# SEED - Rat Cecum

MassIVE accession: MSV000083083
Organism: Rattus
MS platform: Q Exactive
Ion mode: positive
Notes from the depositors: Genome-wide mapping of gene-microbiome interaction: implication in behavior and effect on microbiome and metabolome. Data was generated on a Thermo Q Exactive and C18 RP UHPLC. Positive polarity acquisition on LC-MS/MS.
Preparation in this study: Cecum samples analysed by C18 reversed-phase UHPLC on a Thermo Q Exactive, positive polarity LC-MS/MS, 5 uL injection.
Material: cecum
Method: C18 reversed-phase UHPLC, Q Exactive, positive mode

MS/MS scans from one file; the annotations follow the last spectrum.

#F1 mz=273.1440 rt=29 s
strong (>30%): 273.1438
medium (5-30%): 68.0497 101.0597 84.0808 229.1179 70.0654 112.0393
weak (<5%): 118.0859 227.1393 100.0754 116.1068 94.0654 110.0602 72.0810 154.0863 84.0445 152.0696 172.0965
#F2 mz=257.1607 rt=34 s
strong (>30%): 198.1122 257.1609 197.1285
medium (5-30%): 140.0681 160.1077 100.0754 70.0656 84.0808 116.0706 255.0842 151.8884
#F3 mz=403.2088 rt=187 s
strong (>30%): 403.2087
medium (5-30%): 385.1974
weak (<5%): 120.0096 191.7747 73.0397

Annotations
F1 (273.1440): Ion formula C12H21N2O5+; adduct and structure open. Likely class: Carboxylic acids and derivatives.
Peak formulas, by exact mass: 273.1438 C12H21N2O5+ (precursor); 229.1179 C10H17N2O4+ (C2H4O lost); 227.1393 C11H19N2O3+ (CH2O2 lost); 172.0965 C8H14NO3+; 154.0863 C8H12NO2+; 152.0696 C8H10NO2+; 118.0859 C5H12NO2+; 116.1068 C6H14NO+; 112.0393 C5H6NO2+; 110.0602 C6H8NO+; 101.0597 C5H9O2+; 100.0754 C5H10NO+; 94.0654 C6H8N+; 84.0808 C5H10N+; 84.0445 C4H6NO+; 72.0810 C4H10N+; 70.0654 C4H8N+; 68.0497 C4H6N+
F2 (257.1607): C11H21N4O3+; most likely C11H20N4O3 as [M+H]+. No structure assigned. Likely class: Carboxylic acids and derivatives.
Chance of each structure for C11H20N4O3 [M+H]+: N=C(N)NCCCCC(=O)N1CCCC1C(=O)O (in silico), p=0.20; none of these, p=0.80
Peak formulas, by exact mass: 257.1609 C11H21N4O3+ (precursor); 198.1122 C10H16NO3+ (CH5N3 lost); 197.1285 C10H17N2O2+ (CH4N2O lost); 160.1077 C6H14N3O2+ (C5H7NO lost); 140.0681 C5H8N4O+•; 116.0706 C5H10NO2+; 100.0754 C5H10NO+; 84.0808 C5H10N+; 70.0656 C4H8N+
F3 (403.2088): Ion formula C21H32NaO6+; adduct and structure open.
Peak formulas, by exact mass: 403.2087 C21H32NaO6+ (precursor); 385.1974 C21H30NaO5+ (H2O lost)
